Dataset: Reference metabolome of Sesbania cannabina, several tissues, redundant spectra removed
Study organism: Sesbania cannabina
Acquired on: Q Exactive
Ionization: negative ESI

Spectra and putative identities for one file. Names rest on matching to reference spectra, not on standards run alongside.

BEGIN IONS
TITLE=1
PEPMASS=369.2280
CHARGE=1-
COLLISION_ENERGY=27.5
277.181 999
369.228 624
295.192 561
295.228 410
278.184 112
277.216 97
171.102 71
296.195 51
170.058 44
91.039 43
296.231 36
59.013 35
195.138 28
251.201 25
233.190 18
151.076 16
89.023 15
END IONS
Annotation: The ion is C20H33O6-. (p = 0.98).
Peak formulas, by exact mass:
  171.102 C9H15O3-
  277.181 C17H25O3- loss of C3H8O3
  295.192 C17H27O4- loss of C3H6O2
  295.228 C18H31O3- loss of C2H2O3
  369.228 C20H33O6- (precursor)

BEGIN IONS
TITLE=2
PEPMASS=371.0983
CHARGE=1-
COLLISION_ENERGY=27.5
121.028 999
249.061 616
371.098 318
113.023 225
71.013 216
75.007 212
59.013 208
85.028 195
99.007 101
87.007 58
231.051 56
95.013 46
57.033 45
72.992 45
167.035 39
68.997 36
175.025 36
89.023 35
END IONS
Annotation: Neutral formula C16H20O10 ([M-H]-); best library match 6-(3-benzoyloxy-2-hydroxypropoxy)-3,4,5-trihydroxyoxane-2-carboxylic acid, SMILES O=C(O)C1OC(OCC(O)COC(=O)c2ccccc2)C(O)C(O)C1O. Regioisomers cannot be ruled out by MS2. Belongs to Organooxygen compounds.
Peak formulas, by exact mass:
  175.025 C6H7O6-
  231.051 C9H11O7-
  249.061 C9H13O8-
  371.098 C16H19O10- (precursor)

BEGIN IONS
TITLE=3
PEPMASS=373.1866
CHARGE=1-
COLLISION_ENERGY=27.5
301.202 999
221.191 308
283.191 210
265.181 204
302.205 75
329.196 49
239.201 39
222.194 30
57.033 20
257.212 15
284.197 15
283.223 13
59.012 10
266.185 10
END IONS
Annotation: The ion is C18H29O8-. (p = 0.99).
Peak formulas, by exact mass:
  221.191 C15H25O-
  265.181 C16H25O3-
  283.191 C16H27O4- loss of C2H2O4
  301.202 C16H29O5- loss of C2O3

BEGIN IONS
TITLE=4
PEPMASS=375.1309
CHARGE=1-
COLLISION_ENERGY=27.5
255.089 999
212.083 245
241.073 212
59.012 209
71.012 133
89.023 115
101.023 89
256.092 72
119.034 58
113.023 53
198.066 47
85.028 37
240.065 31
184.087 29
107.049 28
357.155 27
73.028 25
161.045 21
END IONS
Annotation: [M-H]- of C17H20N4O6. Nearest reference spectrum Riboflavin, Cc1cc2nc3c(=O)[nH]c(=O)nc-3n(CC(O)C(O)C(O)CO)c2cc1C; the fit is partial, so an isomer is as likely. Belongs to Organoheterocyclic compounds > Pteridines and derivatives.
Peak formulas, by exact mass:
  212.083 C12H10N3O-

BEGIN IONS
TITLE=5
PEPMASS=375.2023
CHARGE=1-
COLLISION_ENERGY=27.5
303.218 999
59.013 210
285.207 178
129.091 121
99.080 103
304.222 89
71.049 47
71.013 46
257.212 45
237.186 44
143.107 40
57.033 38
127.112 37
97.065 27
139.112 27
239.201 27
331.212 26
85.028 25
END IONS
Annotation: Ion C18H31O8-, likely [M-H]- of C18H32O8; structure open. (p = 0.94).
Peak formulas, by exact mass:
  143.107 C8H15O2-
  237.186 C15H25O2-
  257.212 C15H29O3-
  285.207 C16H29O4- loss of C2H2O4
  303.218 C16H31O5- loss of C2O3

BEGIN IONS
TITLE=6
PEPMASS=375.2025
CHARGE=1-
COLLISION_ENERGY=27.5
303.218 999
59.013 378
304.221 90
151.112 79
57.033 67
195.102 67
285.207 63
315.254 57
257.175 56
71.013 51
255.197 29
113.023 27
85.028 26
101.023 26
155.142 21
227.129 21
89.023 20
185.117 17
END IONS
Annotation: Ion C18H31O8-, likely [M-H]- of C18H32O8; structure open. (p = 0.94).
Peak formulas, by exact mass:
  151.112 C10H15O-
  195.102 C11H15O3-
  257.175 C14H25O4-
  285.207 C16H29O4- loss of C2H2O4
  303.218 C16H31O5- loss of C2O3

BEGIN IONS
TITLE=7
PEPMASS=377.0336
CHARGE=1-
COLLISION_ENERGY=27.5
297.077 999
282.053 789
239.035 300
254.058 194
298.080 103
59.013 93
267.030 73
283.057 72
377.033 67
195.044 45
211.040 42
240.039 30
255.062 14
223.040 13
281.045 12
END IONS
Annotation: Ion C17H13O8S-, likely [M-H]- of C17H14O8S; structure open. (p = 0.99).
Peak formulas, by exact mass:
  195.044 C13H7O2-
  211.040 C13H7O3-
  254.058 C15H10O4-•
  282.053 C16H10O5-•
  297.077 C17H13O5- loss of SO3
  377.033 C17H13O8S- (precursor)

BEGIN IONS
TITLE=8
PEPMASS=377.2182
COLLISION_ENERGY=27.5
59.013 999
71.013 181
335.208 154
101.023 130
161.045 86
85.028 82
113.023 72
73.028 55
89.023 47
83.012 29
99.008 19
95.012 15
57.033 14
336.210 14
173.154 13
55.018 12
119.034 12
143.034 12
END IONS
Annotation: Unassigned.

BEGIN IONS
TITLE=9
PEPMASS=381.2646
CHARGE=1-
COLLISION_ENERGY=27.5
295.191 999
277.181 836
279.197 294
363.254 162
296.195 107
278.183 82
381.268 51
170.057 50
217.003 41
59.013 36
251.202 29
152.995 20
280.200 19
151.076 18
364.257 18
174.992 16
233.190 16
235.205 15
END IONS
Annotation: Ion C22H37O5-, likely [M-H]- of C22H38O5; structure open. Class: Fatty Acyls. (p = 0.99).
Peak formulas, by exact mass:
  277.181 C17H25O3-
  279.197 C17H27O3-
  295.191 C17H27O4- loss of C5H10O
  363.254 C22H35O4- loss of H2O
  381.268 C22H37O5- (precursor)

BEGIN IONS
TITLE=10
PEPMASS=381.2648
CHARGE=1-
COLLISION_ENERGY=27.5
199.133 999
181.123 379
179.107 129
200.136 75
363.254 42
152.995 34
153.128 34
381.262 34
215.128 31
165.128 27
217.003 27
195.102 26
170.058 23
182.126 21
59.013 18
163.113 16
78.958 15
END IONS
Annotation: The ion is C22H37O5-. (p = 1.00).
Peak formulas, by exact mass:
  179.107 C11H15O2-
  181.123 C11H17O2-
  199.133 C11H19O3-
  363.254 C22H35O4- loss of H2O
  381.262 C22H37O5- (precursor)

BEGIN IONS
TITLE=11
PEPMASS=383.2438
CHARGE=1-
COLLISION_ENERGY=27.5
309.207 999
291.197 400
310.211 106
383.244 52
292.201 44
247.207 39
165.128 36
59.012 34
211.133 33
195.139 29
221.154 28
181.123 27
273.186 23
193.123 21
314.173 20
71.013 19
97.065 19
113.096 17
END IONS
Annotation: The ion is C21H35O6-. Class: Fatty Acyls. (p = 1.00).
Peak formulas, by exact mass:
  291.197 C18H27O3- loss of C3H8O3
  309.207 C18H29O4- loss of C3H6O2
  383.244 C21H35O6- (precursor)

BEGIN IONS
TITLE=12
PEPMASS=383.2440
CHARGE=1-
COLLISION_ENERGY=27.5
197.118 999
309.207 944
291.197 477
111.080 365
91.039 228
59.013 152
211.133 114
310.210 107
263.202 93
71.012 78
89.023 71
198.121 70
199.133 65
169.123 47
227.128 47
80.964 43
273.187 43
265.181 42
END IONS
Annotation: The ion is C21H35O6-. (p = 0.98).
Peak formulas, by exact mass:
  169.123 C10H17O2-
  197.118 C11H17O3-
  211.133 C12H19O3-
  227.128 C12H19O4-
  263.202 C17H27O2-
  265.181 C16H25O3-
  273.187 C18H25O2-
  291.197 C18H27O3- loss of C3H8O3
  309.207 C18H29O4- loss of C3H6O2

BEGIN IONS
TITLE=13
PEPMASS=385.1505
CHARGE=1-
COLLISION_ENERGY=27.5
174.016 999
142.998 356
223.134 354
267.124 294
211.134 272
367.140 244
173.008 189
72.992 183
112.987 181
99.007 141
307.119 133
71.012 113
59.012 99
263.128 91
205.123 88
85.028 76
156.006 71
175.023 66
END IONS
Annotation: Ion C18H25O9-, likely [M-H]- of C18H26O9; structure open. (p = 0.97).
Peak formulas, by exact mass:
  142.998 C5H3O5-
  173.008 C6H5O6-
  174.016 C6H6O6-•
  205.123 C13H17O2-
  211.134 C12H19O3-
  223.134 C13H19O3-
  267.124 C14H19O5-
  307.119 C16H19O6- loss of C2H6O3
  367.140 C18H23O8- loss of H2O

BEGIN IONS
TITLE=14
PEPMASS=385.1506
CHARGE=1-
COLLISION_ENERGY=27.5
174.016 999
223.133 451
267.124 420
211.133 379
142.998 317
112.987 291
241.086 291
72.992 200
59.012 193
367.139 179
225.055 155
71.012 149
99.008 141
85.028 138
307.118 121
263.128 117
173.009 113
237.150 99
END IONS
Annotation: Ion C18H25O9-, likely [M-H]- of C18H26O9; structure open. (p = 0.95).
Peak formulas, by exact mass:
  142.998 C5H3O5-
  173.009 C6H5O6-
  174.016 C6H6O6-•
  211.133 C12H19O3-
  223.133 C13H19O3-
  237.150 C14H21O3-
  241.086 C15H13O3-
  263.128 C15H19O4-
  267.124 C14H19O5-

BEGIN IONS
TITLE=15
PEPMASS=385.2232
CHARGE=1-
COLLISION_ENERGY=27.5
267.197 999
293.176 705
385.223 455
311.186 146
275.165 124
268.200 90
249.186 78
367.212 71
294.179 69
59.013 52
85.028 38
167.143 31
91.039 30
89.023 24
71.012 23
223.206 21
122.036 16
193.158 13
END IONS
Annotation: The ion is C20H33O7-. (p = 1.00).
Peak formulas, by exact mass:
  249.186 C16H25O2-
  267.197 C16H27O3-
  275.165 C17H23O3-
  293.176 C17H25O4- loss of C3H8O3
  311.186 C17H27O5- loss of C3H6O2
  367.212 C20H31O6- loss of H2O
  385.223 C20H33O7- (precursor)

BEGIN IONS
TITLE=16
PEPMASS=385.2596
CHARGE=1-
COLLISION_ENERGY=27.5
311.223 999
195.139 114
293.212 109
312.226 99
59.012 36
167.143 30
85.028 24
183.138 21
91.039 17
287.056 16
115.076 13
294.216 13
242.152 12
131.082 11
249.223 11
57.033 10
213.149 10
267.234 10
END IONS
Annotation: The ion is C21H37O6-. Class: Fatty Acyls. (p = 1.00).
Peak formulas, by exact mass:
  195.139 C12H19O2-
  293.212 C18H29O3- loss of C3H8O3
  311.223 C18H31O4- loss of C3H6O2

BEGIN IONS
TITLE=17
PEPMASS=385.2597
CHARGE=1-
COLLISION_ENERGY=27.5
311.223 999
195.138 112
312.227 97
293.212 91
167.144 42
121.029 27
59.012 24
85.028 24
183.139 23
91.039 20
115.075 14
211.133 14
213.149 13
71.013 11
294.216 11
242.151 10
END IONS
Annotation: The ion is C21H37O6-. Class: Fatty Acyls. (p = 1.00).
Peak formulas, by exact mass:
  167.144 C11H19O-
  195.138 C12H19O2-
  293.212 C18H29O3- loss of C3H8O3
  311.223 C18H31O4- loss of C3H6O2

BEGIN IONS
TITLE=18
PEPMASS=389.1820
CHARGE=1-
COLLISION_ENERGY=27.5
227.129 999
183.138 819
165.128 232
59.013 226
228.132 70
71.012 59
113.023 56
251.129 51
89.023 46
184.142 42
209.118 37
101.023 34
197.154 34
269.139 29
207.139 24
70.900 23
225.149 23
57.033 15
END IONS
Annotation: Ion C18H29O9-, likely [M-H]- of C18H30O9; structure open. (p = 0.99).
Peak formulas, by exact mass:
  165.128 C11H17O-
  183.138 C11H19O2-
  227.129 C12H19O4-
  251.129 C14H19O4-

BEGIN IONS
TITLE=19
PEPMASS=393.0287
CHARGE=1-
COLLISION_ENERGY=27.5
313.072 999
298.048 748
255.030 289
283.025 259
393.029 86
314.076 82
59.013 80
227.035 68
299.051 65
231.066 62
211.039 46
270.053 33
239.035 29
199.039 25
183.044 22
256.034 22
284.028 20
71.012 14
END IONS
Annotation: Ion C17H13O9S-, likely [M-H]- of C17H14O9S; structure open. (p = 0.95).
Peak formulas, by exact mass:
  227.035 C13H7O4-
  231.066 C13H11O4-
  298.048 C16H10O6-•
  313.072 C17H13O6- loss of SO3
  393.029 C17H13O9S- (precursor)

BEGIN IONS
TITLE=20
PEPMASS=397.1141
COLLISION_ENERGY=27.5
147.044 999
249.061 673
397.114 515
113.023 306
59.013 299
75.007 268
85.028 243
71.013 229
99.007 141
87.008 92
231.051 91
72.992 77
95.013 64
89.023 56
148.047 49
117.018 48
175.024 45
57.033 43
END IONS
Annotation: No confident match or formula.
